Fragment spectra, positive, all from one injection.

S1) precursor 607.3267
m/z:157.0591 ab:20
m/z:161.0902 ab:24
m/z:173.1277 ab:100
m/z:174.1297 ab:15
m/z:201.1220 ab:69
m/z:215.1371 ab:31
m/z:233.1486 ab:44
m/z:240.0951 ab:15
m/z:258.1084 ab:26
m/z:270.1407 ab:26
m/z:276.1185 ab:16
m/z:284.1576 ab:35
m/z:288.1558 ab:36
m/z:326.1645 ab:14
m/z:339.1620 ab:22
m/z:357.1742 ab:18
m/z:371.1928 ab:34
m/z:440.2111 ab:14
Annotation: Peaks explained: 270.1407 C7H20N5O6+, 215.1371 C10H19N2O3+, 201.1220 C9H17N2O3+, 173.1277 C8H17N2O2+. Ion C25H47N6O11+, likely [M+H]+ of C25H46N6O11; structure open. Observed at 209 s.

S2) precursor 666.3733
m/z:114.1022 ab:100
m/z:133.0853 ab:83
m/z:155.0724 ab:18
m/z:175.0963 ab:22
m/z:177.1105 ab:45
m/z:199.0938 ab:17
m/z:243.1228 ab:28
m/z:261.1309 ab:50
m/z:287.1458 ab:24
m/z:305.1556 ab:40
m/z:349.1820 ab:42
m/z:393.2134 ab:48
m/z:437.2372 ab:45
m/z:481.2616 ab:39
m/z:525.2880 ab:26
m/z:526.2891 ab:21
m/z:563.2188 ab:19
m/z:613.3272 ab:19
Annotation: No confident match or formula. Observed at 298 s.

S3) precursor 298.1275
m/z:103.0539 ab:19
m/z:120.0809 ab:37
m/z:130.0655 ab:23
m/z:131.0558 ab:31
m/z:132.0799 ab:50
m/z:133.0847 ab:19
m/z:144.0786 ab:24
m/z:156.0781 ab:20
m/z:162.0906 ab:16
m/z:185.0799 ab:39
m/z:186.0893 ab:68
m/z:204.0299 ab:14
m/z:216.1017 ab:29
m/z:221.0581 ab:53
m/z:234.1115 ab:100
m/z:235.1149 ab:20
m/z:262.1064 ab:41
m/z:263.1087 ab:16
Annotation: Ion C14H20NO6+, likely [M+H]+ of C14H19NO6; structure open. Likely class: Carboxylic acids and derivatives. Observed at 39 s.
Structure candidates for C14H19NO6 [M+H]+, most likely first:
O=C(O)C(Cc1ccccc1)NCC1(O)OCC(O)C1O, p=28%
O=CC(NC(Cc1ccccc1)C(=O)O)C(O)C(O)CO (in silico), p=5%
O=C(O)C(Cc1ccccc1)N=CC(O)C(O)C(O)CO (in silico), p=3%
something else, p=64%

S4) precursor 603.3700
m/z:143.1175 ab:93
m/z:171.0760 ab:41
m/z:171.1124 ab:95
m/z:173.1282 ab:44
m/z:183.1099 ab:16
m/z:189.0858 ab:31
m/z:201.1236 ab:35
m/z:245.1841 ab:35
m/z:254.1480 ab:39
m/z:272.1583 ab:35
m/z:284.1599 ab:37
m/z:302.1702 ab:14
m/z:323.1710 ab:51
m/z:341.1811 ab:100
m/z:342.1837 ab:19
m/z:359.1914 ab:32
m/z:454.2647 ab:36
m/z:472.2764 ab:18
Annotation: Ion C27H51N6O9+, likely [M+H]+ of C27H50N6O9; structure open. Likely class: Carboxylic acids and derivatives. Observed at 251 s.

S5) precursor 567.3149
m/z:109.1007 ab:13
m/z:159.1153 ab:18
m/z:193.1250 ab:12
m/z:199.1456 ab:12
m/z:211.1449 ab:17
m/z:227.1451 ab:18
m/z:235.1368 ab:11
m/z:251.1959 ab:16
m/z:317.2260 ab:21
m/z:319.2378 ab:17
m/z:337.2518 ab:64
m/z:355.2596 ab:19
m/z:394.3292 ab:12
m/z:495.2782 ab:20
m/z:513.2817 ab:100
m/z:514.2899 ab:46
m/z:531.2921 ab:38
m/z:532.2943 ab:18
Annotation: Fragments: 513.2817 C30H41O7+, 337.2518 C24H33O+. The ion is C30H47O10+. Likely class: Steroids and steroid derivatives. Observed at 378 s.

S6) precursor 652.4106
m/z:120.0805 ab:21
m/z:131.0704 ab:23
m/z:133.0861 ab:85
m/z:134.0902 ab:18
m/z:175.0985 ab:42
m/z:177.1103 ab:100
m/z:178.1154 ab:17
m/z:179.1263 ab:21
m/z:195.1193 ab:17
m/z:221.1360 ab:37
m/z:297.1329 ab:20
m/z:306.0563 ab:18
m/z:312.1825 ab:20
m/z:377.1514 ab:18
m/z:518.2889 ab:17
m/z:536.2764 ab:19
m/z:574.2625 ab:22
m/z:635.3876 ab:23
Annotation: Peaks explained: 297.1329 C15H21O6+, 221.1360 C10H21O5+, 179.1263 C8H19O4+, 177.1103 C8H17O4+, 133.0861 C6H13O3+, 131.0704 C6H11O3+. The ion is C28H62NO15+. Observed at 252 s.

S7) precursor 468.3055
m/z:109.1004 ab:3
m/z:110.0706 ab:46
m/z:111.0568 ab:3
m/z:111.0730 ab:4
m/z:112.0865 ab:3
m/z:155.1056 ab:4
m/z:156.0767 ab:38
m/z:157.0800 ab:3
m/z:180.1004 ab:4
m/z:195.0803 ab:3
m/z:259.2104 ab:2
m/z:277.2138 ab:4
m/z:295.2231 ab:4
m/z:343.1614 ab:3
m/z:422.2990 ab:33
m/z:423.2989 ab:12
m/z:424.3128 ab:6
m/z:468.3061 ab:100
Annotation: Peaks explained: 156.0767 C6H10N3O2+, 110.0706 C5H8N3+. Ion C24H42N3O6+, likely [M+H]+ of C24H41N3O6; structure open. Observed at 314 s.

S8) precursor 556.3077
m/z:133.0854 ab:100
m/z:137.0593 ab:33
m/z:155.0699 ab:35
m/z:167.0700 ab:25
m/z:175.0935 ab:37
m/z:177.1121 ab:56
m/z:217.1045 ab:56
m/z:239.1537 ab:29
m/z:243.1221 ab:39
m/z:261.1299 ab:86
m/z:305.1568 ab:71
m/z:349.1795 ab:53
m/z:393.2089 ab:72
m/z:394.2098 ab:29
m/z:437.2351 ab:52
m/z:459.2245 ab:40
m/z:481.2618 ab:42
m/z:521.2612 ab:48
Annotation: No confident match or formula. Observed at 279 s.

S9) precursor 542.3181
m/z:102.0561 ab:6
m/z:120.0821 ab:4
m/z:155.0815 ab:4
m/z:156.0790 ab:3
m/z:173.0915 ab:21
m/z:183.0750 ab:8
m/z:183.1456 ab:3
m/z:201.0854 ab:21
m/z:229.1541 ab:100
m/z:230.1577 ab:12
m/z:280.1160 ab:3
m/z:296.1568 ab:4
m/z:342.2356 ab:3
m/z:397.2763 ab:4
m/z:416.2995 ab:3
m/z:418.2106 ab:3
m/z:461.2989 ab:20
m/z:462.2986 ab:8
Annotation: Ion C25H44N5O8+, likely [M+H]+ of C25H43N5O8; structure open. Observed at 248 s.

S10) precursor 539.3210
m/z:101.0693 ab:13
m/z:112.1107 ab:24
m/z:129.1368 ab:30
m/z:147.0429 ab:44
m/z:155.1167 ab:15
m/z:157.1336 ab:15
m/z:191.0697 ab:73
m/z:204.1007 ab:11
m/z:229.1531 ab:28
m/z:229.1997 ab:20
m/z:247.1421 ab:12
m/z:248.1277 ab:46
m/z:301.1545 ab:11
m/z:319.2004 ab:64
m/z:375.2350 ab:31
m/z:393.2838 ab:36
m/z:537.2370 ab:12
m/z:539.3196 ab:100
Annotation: Fragments: 319.2004 C18H27N2O3+, 248.1277 C14H18NO3+, 191.0697 C11H11O3+. Ion C30H43N4O5+, likely [M+H]+ of C30H42N4O5; structure open. Observed at 212 s.
Structure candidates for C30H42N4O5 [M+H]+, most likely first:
COc1ccc(C=CC(=O)N2CCCCNCCCNC(c3ccc(O)cc3)CC(=O)NCCC2)cc1OC (in silico), p=13%
something else, p=87%

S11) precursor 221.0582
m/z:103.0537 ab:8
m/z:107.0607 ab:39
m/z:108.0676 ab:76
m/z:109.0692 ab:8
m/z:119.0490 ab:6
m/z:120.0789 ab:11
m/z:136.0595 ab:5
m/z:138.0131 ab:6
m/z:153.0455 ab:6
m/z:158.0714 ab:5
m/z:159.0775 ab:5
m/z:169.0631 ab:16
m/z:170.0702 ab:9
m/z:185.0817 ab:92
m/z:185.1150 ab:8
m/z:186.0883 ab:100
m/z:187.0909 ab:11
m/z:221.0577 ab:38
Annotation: Main product ions: 185.0817 C10H9N4+, 170.0702 C10H8N3+, 158.0714 C9H8N3+, 107.0607 C6H7N2+, 103.0537 C8H7+. Ion C10H10ClN4+, likely [M+H]+ of C10H9ClN4; structure open. Observed at 61 s.
Structure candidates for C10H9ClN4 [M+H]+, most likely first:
4-N-(6-chloropyridazin-3-yl)benzene-1,4-diamine, Nc1ccc(Nc2ccc(Cl)nn2)cc1, p=28%
4-N-(5-chloropyrimidin-2-yl)benzene-1,4-diamine, Nc1ccc(Nc2ncc(Cl)cn2)cc1, p=4%
Nc1ccc(Nc2nccc(Cl)n2)cc1 (in silico), p=3%
something else, p=65%

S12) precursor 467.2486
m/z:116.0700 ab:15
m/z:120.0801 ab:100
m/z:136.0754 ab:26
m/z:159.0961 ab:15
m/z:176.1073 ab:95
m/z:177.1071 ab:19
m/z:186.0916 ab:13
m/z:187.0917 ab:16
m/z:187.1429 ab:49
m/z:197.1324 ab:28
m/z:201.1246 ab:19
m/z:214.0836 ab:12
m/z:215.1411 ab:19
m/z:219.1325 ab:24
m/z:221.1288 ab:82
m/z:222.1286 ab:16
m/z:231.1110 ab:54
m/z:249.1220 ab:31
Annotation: Main product ions: 176.1073 C11H14NO+, 120.0801 C8H10N+. Ion C22H35N4O7+, likely [M+H]+ of C22H34N4O7; structure open. Likely class: Polypeptides. Observed at 204 s.
Structure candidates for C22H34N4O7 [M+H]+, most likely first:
CC(C)CC(NC(=O)C(NC(=O)C(N)Cc1ccccc1)C(C)O)C(=O)NC(CO)C(=O)O (in silico), p=16%
CCC(C)C(NC(=O)C(NC(=O)C(N)Cc1ccccc1)C(C)O)C(=O)NC(CO)C(=O)O (in silico), p=7%
something else, p=77%

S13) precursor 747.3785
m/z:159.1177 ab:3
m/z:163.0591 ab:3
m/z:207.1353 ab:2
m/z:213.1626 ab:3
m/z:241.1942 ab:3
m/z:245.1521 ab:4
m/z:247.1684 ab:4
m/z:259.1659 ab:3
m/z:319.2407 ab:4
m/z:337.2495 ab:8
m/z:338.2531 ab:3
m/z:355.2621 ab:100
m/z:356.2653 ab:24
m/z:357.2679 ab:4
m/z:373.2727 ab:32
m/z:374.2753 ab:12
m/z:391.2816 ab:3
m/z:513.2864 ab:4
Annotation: Assigned ions: 373.2727 C24H37O3+, 355.2621 C24H35O2+. Ion C36H59O16+, likely [M+H]+ of C36H58O16; structure open. Likely class: Steroids and steroid derivatives. Observed at 362 s.
Structure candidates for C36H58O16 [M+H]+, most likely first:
CC(CCC(=O)O)C1CCC2C3C(O)CC4CC(OC5OC(C(=O)O)C(OC6OC(CO)C(O)C(O)C6O)C(O)C5O)CCC4(C)C3CC(O)C12C (in silico), p=9%
CC(CCC(=O)O)C1CCC2C3C(O)CC4CC(OC5OC(C(=O)O)C(O)C(OC6OC(CO)C(O)C(O)C6O)C5O)CCC4(C)C3CC(O)C12C (in silico), p=7%
something else, p=84%

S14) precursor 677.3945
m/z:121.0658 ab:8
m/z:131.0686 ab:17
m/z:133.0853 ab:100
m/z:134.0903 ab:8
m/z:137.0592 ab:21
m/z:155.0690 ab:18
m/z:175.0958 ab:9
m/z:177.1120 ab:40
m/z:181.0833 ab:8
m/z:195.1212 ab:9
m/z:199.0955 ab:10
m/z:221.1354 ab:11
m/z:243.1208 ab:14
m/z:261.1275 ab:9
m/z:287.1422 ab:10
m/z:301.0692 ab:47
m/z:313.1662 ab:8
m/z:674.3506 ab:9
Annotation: Unassigned. Observed at 301 s.

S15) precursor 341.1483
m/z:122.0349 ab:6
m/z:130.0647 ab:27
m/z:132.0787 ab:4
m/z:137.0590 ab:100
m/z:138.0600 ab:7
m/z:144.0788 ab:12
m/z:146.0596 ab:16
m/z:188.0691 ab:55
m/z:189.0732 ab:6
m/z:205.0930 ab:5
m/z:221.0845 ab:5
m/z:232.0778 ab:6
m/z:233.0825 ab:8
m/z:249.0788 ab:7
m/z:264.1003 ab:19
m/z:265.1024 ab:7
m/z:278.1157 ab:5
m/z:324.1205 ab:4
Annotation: Marker ions: 130.0647 indolylmethyl (quinolinium). Level 3: C19H20N2O4 | [M+H]+ | c1ccc2[nH]cc(CC(NCc3ccc(O)c(OC)c3)C(=O)O)c2c1 or isomer. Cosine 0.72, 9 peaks. Observed at 221 s.

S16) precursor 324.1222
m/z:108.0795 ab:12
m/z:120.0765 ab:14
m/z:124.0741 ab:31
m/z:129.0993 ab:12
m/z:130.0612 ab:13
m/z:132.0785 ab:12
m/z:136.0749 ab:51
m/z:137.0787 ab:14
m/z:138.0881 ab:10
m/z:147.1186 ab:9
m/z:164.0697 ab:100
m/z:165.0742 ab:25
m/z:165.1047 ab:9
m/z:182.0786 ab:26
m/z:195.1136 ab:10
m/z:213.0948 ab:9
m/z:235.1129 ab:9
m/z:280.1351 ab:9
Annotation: The ion is C19H18NO4+. This ion alone may not settle the call. Observed at 223 s.

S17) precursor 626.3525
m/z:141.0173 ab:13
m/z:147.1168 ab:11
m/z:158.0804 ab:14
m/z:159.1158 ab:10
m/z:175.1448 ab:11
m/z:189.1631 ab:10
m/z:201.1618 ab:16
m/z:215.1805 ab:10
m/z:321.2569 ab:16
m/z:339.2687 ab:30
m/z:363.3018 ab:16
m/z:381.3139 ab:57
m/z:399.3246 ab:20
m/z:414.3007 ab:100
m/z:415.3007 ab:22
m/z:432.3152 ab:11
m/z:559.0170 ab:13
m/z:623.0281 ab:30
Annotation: Ion C32H52NO11+, likely [M+H]+ of C32H51NO11; structure open. Observed at 404 s.
Structure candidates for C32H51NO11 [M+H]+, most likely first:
Glycochenodeoxycholic acid 3-glucuronide, CC(CCC(=O)NCC(=O)O)C1CCC2C3C(O)CC4CC(OC5OC(C(=O)O)C(O)C(O)C5O)CCC4(C)C3CCC12C, p=23%
CC(CCC(=O)NCC(=O)O)C1CCC2C3CCC4CC(OC5OC(C(=O)O)C(O)C(O)C5O)CCC4(C)C3CC(O)C12C (in silico), p=13%
something else, p=64%

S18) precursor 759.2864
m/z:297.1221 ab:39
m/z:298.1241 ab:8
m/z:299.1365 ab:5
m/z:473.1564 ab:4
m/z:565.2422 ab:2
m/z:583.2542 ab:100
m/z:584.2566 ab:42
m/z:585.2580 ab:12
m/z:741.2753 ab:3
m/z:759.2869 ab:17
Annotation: Fragment formulas: 299.1365 C17H19N2O3+, 297.1221 C17H17N2O3+. Ion C39H43N4O12+, likely [M+H]+ of C39H42N4O12; structure open. Likely class: Tetrapyrroles and derivatives. Observed at 385 s.

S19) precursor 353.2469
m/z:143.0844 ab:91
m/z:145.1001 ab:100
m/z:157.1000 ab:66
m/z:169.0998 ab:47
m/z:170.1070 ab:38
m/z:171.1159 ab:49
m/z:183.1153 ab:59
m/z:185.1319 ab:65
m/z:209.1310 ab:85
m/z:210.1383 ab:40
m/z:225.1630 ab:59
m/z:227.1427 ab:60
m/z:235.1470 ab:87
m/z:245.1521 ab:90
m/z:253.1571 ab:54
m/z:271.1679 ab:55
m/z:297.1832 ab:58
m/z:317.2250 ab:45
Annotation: Fragments: 245.1521 C16H21O2+, 235.1470 C18H19+, 209.1310 C16H17+, 157.1000 C12H13+, 145.1001 C11H13+, 143.0844 C11H11+. The ion is C24H33O2+. Likely class: Steroids and steroid derivatives. Observed at 394 s.

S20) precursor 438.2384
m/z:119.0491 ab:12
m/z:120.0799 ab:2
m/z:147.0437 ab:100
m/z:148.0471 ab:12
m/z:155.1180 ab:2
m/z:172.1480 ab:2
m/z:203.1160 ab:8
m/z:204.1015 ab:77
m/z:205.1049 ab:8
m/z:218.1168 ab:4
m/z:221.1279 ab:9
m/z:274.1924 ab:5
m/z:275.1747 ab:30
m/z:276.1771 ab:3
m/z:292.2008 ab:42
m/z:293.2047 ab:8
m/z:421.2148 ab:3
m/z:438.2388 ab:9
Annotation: Putatively Dicoumaroyl Spermidine (C25H31N3O4, [M+H]+): O=C(C=Cc1ccc(O)cc1)NCCCCNCCCNC(=O)C=Cc1ccc(O)cc1 Isomers are not excluded. Observed at 245 s.

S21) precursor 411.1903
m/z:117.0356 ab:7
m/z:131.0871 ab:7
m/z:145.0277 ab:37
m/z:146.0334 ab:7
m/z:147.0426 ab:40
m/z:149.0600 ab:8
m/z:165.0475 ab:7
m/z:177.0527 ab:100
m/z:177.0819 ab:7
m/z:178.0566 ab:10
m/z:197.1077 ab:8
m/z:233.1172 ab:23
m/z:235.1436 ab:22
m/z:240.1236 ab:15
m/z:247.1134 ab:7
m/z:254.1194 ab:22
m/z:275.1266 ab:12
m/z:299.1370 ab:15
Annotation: Assigned ions: 299.1370 C17H19N2O3+, 235.1436 C13H19N2O2+, 233.1172 C14H17O3+, 177.0527 C10H9O3+, 147.0426 C9H7O2+, 145.0277 C9H5O2+. Ion C23H27N2O5+, likely [M+H]+ of C23H26N2O5; structure open. Likely class: Cinnamic acids and derivatives. Observed at 313 s.
Structure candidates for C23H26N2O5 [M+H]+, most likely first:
COc1cc(C=CC(=O)NCCCCNC(=O)C=Cc2ccc(O)cc2)ccc1O, p=36%
Coumaroyl feruloylputrescine, COc1cc(C=CC(=O)N(CCCCN)C(=O)C=Cc2ccc(O)cc2)ccc1O, p=12%
something else, p=52%

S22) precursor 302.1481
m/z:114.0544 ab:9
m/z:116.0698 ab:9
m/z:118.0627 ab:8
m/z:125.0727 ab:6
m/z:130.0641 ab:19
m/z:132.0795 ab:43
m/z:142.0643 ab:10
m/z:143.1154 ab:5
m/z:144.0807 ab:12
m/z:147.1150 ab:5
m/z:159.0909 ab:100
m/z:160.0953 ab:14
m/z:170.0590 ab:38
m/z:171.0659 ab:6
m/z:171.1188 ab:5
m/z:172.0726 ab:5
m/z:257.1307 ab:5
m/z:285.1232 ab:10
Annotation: The ion is C16H20N3O3+. Likely class: Carboxylic acids and derivatives. Observed at 193 s.

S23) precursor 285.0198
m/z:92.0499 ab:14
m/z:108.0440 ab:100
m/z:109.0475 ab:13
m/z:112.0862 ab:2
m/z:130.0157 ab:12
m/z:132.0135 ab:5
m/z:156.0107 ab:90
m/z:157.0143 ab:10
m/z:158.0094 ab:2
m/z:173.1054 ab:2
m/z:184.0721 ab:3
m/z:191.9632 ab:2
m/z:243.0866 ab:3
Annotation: The ion is C10H10ClN4O2S+. Likely class: Benzene and substituted derivatives. Observed at 211 s.

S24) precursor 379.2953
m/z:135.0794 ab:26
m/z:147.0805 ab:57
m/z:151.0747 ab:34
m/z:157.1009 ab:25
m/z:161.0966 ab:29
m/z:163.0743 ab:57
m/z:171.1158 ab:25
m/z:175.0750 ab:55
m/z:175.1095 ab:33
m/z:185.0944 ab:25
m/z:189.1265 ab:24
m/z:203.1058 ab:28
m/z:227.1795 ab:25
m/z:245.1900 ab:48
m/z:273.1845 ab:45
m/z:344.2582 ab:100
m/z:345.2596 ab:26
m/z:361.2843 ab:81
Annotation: Tentative composition C22H39N2O3+. Observed at 387 s.

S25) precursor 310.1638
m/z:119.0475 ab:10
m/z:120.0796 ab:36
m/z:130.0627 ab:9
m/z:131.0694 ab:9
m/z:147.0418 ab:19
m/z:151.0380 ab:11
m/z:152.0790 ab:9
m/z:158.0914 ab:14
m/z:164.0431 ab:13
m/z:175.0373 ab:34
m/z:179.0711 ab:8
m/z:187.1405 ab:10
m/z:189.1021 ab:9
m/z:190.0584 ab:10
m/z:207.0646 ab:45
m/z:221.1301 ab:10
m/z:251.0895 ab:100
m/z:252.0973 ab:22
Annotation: Peaks explained: 251.0895 C13H15O5+, 207.0646 C11H11O4+, 151.0380 C8H7O3+, 120.0796 C8H10N+. The ion is C16H24NO5+. Likely class: Cinnamic acids and derivatives. Observed at 180 s.

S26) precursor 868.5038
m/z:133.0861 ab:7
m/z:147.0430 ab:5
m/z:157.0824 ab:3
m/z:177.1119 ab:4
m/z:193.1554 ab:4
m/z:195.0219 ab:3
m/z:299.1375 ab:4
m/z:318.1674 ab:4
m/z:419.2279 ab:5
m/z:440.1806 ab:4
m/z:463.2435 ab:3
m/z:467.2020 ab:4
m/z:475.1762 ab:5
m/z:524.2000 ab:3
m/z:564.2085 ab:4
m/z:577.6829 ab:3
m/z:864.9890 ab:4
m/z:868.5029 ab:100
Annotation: No annotation. Observed at 317 s.

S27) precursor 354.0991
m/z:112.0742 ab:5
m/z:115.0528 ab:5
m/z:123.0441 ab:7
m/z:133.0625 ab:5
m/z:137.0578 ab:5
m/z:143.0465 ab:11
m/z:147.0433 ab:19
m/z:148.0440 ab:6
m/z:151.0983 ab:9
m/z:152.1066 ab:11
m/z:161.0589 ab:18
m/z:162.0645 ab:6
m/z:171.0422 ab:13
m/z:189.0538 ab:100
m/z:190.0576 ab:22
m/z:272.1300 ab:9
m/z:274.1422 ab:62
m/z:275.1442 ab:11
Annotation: Ion C16H20NO6S+, likely [M+H]+ of C16H19NO6S; structure open. Observed at 322 s.
Structure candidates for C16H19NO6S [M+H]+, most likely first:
O=C(C=CC=Cc1ccc(O)c(OS(=O)(=O)O)c1)N1CCCCC1 (in silico), p=8%
O=C(C=CC=Cc1ccc(OS(=O)(=O)O)c(O)c1)N1CCCCC1 (in silico), p=7%
something else, p=85%

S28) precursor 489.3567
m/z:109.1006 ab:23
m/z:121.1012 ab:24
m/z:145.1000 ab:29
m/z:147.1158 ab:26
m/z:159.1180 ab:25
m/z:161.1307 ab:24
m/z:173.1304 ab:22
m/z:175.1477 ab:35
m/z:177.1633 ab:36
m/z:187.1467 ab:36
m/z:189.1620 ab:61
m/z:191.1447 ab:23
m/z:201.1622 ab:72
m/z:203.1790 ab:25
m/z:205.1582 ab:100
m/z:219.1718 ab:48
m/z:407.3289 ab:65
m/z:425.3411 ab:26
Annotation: Formula C30H48O5, ion [M+H]+. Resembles euscaphic acid (CC1CCC2(C(=O)O)CCC3(C)C(=CCC4C5(C)CC(O)C(O)C(C)(C)C5CCC43C)C2C1(C)O) but not peak for peak; possibly an isomer. Could also be arjunic acid (CC1(C)CCC2(C(=O)O)CCC3(C)C(=CCC4C5(C)CC(O)C(O)C(C)(C)C5CCC43C)C2C1O). Belongs to Lipids and lipid-like molecules / Prenol lipids. Observed at 374 s.

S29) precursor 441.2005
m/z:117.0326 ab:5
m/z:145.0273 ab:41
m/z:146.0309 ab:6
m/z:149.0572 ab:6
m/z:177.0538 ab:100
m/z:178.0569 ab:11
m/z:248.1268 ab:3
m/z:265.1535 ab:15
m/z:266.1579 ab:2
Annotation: Level 3: C24H28N2O6 | [M+H]+ | Diferuloyl putrescine or isomer | COc1cc(C=CC(=O)NCCCCNC(=O)C=Cc2ccc(O)c(OC)c2)ccc1O. Observed at 315 s.

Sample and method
Listed for the study as a whole: Homo sapiens, Rattus norvegicus
Instrument: maXis
Preparation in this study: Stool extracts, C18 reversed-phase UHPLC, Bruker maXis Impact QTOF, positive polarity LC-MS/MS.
Material: stool
Method: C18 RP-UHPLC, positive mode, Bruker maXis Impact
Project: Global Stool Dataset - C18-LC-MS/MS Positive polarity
Keywords: Stool
